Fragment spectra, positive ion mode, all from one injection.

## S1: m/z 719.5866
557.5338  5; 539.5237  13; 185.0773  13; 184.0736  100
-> No annotation.

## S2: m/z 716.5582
184.0736  100 C5H15NO4P+
-> Ion C40H79NO7P+, likely [M+H]+ of C40H78NO7P; structure open. Likely class: Glycerophospholipids. (p = 0.95).

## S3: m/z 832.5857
184.0734  100 C5H15NO4P+
-> Level 3: PC 40:7 | C48H82NO8P | [M+H]+.

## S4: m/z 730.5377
184.0735  100 C5H15NO4P+
-> Composition C40H77NO8P+; not identified further. Likely class: Glycerophospholipids. (p = 0.99).

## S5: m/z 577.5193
577.5194  100 precursor; 431.0377  2; 346.3766  2; 341.0376  2; 265.2532  14 C18H33O+; 247.2422  3 C18H31+; 239.2372  8 C16H31O+; 151.1480  2 C11H19+; 149.1328  3 C11H17+; 137.1326  7 C10H17+; 135.1167  6 C10H15+; 125.1323  2 C9H17+; 123.1167  9 C9H15+; 121.1013  5 C9H13+; 113.0960  2 C7H13O+; 111.1171  5 C8H15+; 109.1013  19 C8H13+; 97.1012  17 C7H13+; 95.0856  32 C7H11+; 85.1013  13 C6H13+; 85.0650  2 C5H9O+; 83.0857  20 C6H11+; 81.0701  20 C6H9+; 71.0857  15 C5H11+; 69.0701  13 C5H9+; 67.0547  10 C5H7+; 57.0703  17 C4H9+; 55.0546  3 C4H7+
-> Composition C37H69O4+; not identified further. Likely class: Glycerolipids. (p = 1.00).

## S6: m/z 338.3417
338.3417  100 precursor; 321.3149  31 C22H41O+ (loss of NH3); 303.3049  30 C22H39+ (loss of H2O + NH3); 198.1861  4 C12H24NO+; 191.1797  3; 163.1480  9 C12H19+; 156.1376  6 C9H18NO+; 149.1327  13 C11H17+; 142.1231  9 C8H16NO+; 139.1121  7 C9H15O+; 135.1169  13 C10H15+; 125.1327  7 C9H17+; 123.1168  8 C9H15+; 121.1012  11 C9H13+; 114.0919  11 C6H12NO+; 111.1170  19 C8H15+; 111.0806  6 C7H11O+; 109.1013  11 C8H13+; 100.0757  10 C5H10NO+; 97.1013  26 C7H13+; 97.0649  6 C6H9O+; 95.0856  18 C7H11+; 85.1011  10 C6H13+; 83.0857  29 C6H11+; 81.0701  12 C6H9+; 71.0857  10 C5H11+; 69.0701  18 C5H9+; 57.0703  13 C4H9+
-> FA 22:1 amide, C22H43NO, [M+H]+ (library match). Double-bond position and branching are not determined. Belongs to fatty acid amide.

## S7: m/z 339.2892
339.2894  100 precursor; 322.3187  3; 304.3067  2; 265.2529  5 C18H33O+ (loss of C3H6O2); 247.2418  3 C18H31+ (loss of C3H8O3); 163.1483  3 C12H19+; 149.1326  6 C11H17+; 139.1116  3 C9H15O+; 135.1169  9 C10H15+; 123.1170  3 C9H15+; 121.1012  11 C9H13+; 111.1170  6 C8H15+; 111.0804  3 C7H11O+; 109.1012  10 C8H13+; 107.0858  4 C8H11+; 97.1012  14 C7H13+; 97.0650  3 C6H9O+; 95.0857  15 C7H11+; 93.0699  3 C7H9+; 85.1011  3 C6H13+; 83.0856  14 C6H11+; 81.0700  11 C6H9+; 71.0857  6 C5H11+; 69.0701  11 C5H9+; 67.0544  6 C5H7+; 57.0703  6 C4H9+; 57.0338  5 C3H5O+; 55.0544  4 C4H7+
-> Composition C21H39O3+; not identified further. Likely class: Glycerolipids. Possibly formed in the source. (p = 1.00).

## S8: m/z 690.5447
184.0735  100 C5H15NO4P+
-> Composition C38H77NO7P+; not identified further. Likely class: Glycerophospholipids. (p = 0.99).

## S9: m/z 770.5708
184.0735  100 C5H15NO4P+
-> Composition C43H81NO8P+; not identified further. Likely class: Glycerophospholipids. (p = 0.96).

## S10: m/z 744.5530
184.0735  100 C5H15NO4P+
-> Ion C41H79NO8P+, likely [M+H]+ of C41H78NO8P; structure open. Likely class: Glycerophospholipids. (p = 1.00).

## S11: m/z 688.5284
617.0353  4; 547.4744  7 C35H63O4+; 184.0738  100 C5H15NO4P+; 177.1127  5; 133.0859  9; 89.0599  18
-> [M+H]+ of PC O-30:2, C38H74NO7P (rule-based lipid annotation).

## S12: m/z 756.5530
184.0736  100 C5H15NO4P+
-> Ion C42H79NO8P+, likely [M+H]+ of C42H78NO8P; structure open. Likely class: Glycerophospholipids. (p = 0.95).

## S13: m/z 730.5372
184.0736  100 C5H15NO4P+
-> Composition C40H77NO8P+; not identified further. Likely class: Glycerophospholipids. (p = 0.99).

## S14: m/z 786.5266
705.6237  8; 601.5184  100 C39H69O4+; 600.5198  8 C35H70NO6+; 411.0094  8; 341.3030  11; 313.2738  54 C19H37O3+; 184.0736  71; 129.9530  8; 125.8922  7; 84.9434  7; 81.0700  9 C6H9+; 57.9191  6
-> phosphatidylserine; PS 36:3; C42H76NO10P; [M+H]+.

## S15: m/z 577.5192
577.5197  100 precursor; 267.2681  3 C18H35O+; 265.2524  7 C18H33O+; 247.2428  2 C18H31+; 239.2368  5 C16H31O+; 237.2212  5 C16H29O+; 153.1278  2 C10H17O+; 151.1488  2 C11H19+; 149.1330  3 C11H17+; 139.1121  2 C9H15O+; 137.1326  4 C10H17+; 135.1171  7 C10H15+; 123.1170  8 C9H15+; 121.1016  6 C9H13+; 111.1170  5 C8H15+; 109.1014  11 C8H13+; 107.0857  2 C8H11+; 97.1014  15 C7H13+; 95.0857  21 C7H11+; 93.0699  2 C7H9+; 85.1013  8 C6H13+; 83.0856  15 C6H11+; 81.0701  15 C6H9+; 71.0858  12 C5H11+; 69.0701  8 C5H9+; 67.0546  7 C5H7+; 57.0703  12 C4H9+; 55.0546  3 C4H7+
-> Composition C37H69O4+; not identified further. Likely class: Glycerolipids. (p = 1.00).

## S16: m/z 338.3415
338.3422  100 precursor; 321.3158  35 C22H41O+ (loss of NH3); 303.3042  33 C22H39+ (loss of H2O + NH3); 226.2170  3 C14H28NO+; 177.1650  5; 163.1485  8 C12H19+; 149.1327  10 C11H17+; 142.1230  6 C8H16NO+; 135.1171  12 C10H15+; 128.1073  9 C7H14NO+; 125.1329  8 C9H17+; 125.0968  5 C8H13O+; 123.1170  9 C9H15+; 121.1012  10 C9H13+; 114.0916  10 C6H12NO+; 111.1170  15 C8H15+; 109.1014  13 C8H13+; 107.0857  6 C8H11+; 100.0760  6 C5H10NO+; 97.1014  27 C7H13+; 95.0857  14 C7H11+; 85.1013  10 C6H13+; 83.0857  28 C6H11+; 81.0700  12 C6H9+; 71.0858  12 C5H11+; 69.0700  14 C5H9+; 67.0544  3 C5H7+; 57.0704  11 C4H9+
-> Lipid FA 22:1 amide (C22H43NO, [M+H]+), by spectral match. Belongs to fatty acid amide.

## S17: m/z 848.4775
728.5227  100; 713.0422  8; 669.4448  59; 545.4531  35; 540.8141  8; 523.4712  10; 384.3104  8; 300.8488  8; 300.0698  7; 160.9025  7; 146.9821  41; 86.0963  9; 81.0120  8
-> Unassigned.

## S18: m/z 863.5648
603.5377  100 C39H71O4+; 521.5098  7 C38H65+; 375.4465  5; 318.2158  4; 264.2689  10; 229.8938  4; 141.9126  4; 105.9253  4; 95.0857  5 C7H11+; 81.0701  4 C6H9+
-> Ion C45H84O13P+, likely [M+H]+ of C45H83O13P; structure open. Likely class: Glycerophospholipids. (p = 0.96).

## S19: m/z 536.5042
518.4957  9 C34H64NO2+ (loss of H2O); 377.3358  5; 311.8111  5; 282.2800  9 C18H36NO+; 264.2688  100 C18H34N+; 252.2686  30 C17H34N+; 123.9018  4
-> Head-group and chain ions give ceramide: Cer 18:1;O2/16:1, C34H65NO3, [M+H]+.

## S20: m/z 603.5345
603.5355  100 precursor; 308.0713  1; 265.2523  23 C18H33O+; 247.2423  10 C18H31+; 165.1642  2 C12H21+; 163.1484  2 C12H19+; 151.1487  2 C11H19+; 149.1324  7 C11H17+; 139.1121  1 C9H15O+; 137.1329  4 C10H17+; 135.1169  12 C10H15+; 123.1172  5 C9H15+; 121.1012  12 C9H13+; 113.0967  1 C7H13O+; 111.1170  8 C8H15+; 111.0809  2 C7H11O+; 109.1014  15 C8H13+; 107.0861  4 C8H11+; 97.1015  13 C7H13+; 95.0857  19 C7H11+; 93.0701  2 C7H9+; 85.1013  1 C6H13+; 83.0857  17 C6H11+; 81.0701  14 C6H9+; 71.0857  2 C5H11+; 69.0701  16 C5H9+; 57.0702  4 C4H9+; 55.0547  4 C4H7+
-> Composition C39H71O4+; not identified further. Likely class: Glycerolipids. (p = 1.00).

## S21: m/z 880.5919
793.4694  9; 718.4333  10; 603.5363  100 C39H71O4+; 356.8771  7; 238.9310  7; 215.1006  8
-> PI 36:2, C45H83O13P, [M+NH4]+; phosphatidylinositol by its class-specific fragments.

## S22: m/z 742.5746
184.0736  100 C5H15NO4P+
-> Lipid: PC O-34:3 (C42H80NO7P, [M+H]+). Only the total of carbons and double bonds is known.

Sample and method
Organism or sample type: Homo sapiens
Acquired on: Thermo Q Exactive Orbitrap
Method: positive polarity, reversed-phase C18
Strain: LNCaP AI
Material: LNCaP AI cells
Extract: butanol-methanol (1:1)
Run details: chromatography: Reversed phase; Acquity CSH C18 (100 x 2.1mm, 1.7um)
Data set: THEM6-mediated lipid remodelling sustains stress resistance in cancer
